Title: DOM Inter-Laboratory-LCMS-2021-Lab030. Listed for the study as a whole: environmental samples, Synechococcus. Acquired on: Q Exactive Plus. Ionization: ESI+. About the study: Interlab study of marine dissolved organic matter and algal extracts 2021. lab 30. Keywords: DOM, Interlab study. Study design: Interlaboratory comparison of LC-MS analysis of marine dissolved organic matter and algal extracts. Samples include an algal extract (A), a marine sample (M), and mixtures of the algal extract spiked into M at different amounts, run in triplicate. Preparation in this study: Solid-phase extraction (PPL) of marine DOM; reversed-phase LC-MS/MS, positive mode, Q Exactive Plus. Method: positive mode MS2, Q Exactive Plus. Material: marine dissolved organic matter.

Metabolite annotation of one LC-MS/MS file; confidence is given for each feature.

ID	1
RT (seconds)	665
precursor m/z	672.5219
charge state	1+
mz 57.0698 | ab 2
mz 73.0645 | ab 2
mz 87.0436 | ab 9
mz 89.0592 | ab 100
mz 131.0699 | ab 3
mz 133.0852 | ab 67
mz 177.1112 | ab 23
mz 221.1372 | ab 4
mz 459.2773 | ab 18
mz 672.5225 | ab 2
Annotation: C34H74NO11+; most likely C34H70O11 as [M+NH4]+. No structure assigned. Class: Organooxygen compounds.
Possible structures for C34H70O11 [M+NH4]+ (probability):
- CCCCCCCCCCCCCCOCCOCCOCCOCCOCCOCCOCCOCCOCCOCCO, p=0.28
- CCCCCCCCCCCCC(C)OCCOCCOCCOCCOCCOCCOCCOCCOCCOCCO (in silico), p=0.05
- other, p=0.67
Peaks:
- 87.0436 C4H7O2+
- 89.0592 C4H9O2+
- 133.0852 C6H13O3+
- 177.1112 C8H17O4+
- 459.2773 C20H43O11+
- 672.5225 C34H74NO11+ precursor

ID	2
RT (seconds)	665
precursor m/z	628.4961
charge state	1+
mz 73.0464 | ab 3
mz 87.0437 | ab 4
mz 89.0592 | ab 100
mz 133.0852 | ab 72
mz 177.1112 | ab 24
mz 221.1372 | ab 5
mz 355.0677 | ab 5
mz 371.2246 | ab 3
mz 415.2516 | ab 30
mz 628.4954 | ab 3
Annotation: C32H70NO10+; most likely C32H66O10 as [M+NH4]+. No structure assigned. Class: Organooxygen compounds.
Possible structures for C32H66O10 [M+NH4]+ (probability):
- CCCCCCCCCCCCCCOCCOCCOCCOCCOCCOCCOCCOCCOCCO, p=0.50
- other, p=0.50
Peaks:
- 89.0592 C4H9O2+
- 133.0852 C6H13O3+
- 177.1112 C8H17O4+
- 221.1372 C10H21O5+
- 415.2516 C18H39O10+
- 628.4954 C32H70NO10+ precursor

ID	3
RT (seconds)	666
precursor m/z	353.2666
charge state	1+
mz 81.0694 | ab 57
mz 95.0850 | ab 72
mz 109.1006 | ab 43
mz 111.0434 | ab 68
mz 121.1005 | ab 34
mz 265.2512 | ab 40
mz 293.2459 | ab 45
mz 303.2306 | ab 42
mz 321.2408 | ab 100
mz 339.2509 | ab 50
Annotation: Composition C21H37O4+; not identified further.
Peaks:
- 81.0694 C6H9+
- 95.0850 C7H11+
- 109.1006 C8H13+
- 111.0434 C6H7O2+
- 121.1005 C9H13+
- 265.2512 C18H33O+ loss of C3H4O3
- 293.2459 C19H33O2+ loss of C2H4O2
- 303.2306 C20H31O2+ loss of CH6O2
- 321.2408 C20H33O3+ loss of CH4O
- 339.2509 C20H35O4+ loss of CH2

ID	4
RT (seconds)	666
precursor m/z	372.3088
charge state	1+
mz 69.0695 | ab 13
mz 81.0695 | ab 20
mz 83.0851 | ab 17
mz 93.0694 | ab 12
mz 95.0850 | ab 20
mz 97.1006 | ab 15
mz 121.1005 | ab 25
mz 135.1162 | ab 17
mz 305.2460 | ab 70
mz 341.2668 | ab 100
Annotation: Composition C21H42NO4+; not identified further.
Peaks:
- 69.0695 C5H9+
- 81.0695 C6H9+
- 83.0851 C6H11+
- 93.0694 C7H9+
- 95.0850 C7H11+
- 97.1006 C7H13+
- 121.1005 C9H13+
- 135.1162 C10H15+
- 305.2460 C20H33O2+ loss of CH9NO2
- 341.2668 C20H37O4+ loss of CH5N

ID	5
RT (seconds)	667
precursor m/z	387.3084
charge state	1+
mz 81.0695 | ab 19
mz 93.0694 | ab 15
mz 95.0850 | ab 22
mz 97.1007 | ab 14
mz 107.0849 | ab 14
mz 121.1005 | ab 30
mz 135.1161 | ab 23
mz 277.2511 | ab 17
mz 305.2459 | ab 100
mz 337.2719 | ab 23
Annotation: C22H43O5+; most likely C22H42O5 as [M+H]+. No structure assigned. Class: Fatty Acyls.
Peaks:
- 81.0695 C6H9+
- 93.0694 C7H9+
- 95.0850 C7H11+
- 97.1007 C7H13+
- 107.0849 C8H11+
- 121.1005 C9H13+
- 135.1161 C10H15+
- 277.2511 C19H33O+ loss of C3H10O4
- 305.2459 C20H33O2+ loss of C2H10O3
- 337.2719 C21H37O3+ loss of CH6O2

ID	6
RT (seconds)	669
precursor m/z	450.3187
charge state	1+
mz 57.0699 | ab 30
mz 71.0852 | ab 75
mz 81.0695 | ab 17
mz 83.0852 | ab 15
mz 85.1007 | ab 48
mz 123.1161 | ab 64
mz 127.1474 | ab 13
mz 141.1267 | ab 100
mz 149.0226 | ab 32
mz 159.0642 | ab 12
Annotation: Composition C26H44NO5+; not identified further.
Peaks:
- 57.0699 C4H9+
- 71.0852 C5H11+
- 81.0695 C6H9+
- 83.0852 C6H11+
- 85.1007 C6H13+
- 123.1161 C9H15+
- 127.1474 C9H19+
- 141.1267 C9H17O+
- 149.0226 C8H5O3+
- 159.0642 C7H11O4+

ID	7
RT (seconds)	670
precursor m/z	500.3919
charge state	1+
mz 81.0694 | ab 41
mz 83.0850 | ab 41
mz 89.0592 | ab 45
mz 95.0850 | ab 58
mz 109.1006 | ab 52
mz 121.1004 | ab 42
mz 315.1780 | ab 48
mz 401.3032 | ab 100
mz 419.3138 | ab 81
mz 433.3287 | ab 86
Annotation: Composition C28H54NO6+; not identified further.
Peaks:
- 81.0694 C6H9+
- 83.0850 C6H11+
- 95.0850 C7H11+
- 109.1006 C8H13+
- 121.1004 C9H13+
- 315.1780 C16H27O6+ loss of C12H27N
- 401.3032 C26H41O3+ loss of C2H13NO3
- 419.3138 C26H43O4+ loss of C2H11NO2
- 433.3287 C27H45O4+ loss of CH9NO2

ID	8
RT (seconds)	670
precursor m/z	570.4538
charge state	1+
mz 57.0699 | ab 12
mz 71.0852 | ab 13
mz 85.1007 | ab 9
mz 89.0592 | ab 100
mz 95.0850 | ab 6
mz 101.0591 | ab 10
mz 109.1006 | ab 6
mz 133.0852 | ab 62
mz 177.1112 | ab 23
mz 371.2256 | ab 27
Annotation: C29H64NO9+; most likely C29H60O9 as [M+NH4]+. No structure assigned.
Possible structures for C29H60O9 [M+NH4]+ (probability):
- CCCCCCCCCCCCCOCCOCCOCCOCCOCCOCCOCCOCCO, p=0.30
- CC(C)CCCCCCCCCCOCCOCCOCCOCCOCCOCCOCCOCCO, p=0.07
- other, p=0.63
Peaks:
- 57.0699 C4H9+
- 71.0852 C5H11+
- 85.1007 C6H13+
- 89.0592 C4H9O2+
- 95.0850 C7H11+
- 101.0591 C5H9O2+
- 109.1006 C8H13+
- 133.0852 C6H13O3+
- 177.1112 C8H17O4+
- 371.2256 C16H35O9+ loss of C13H29N
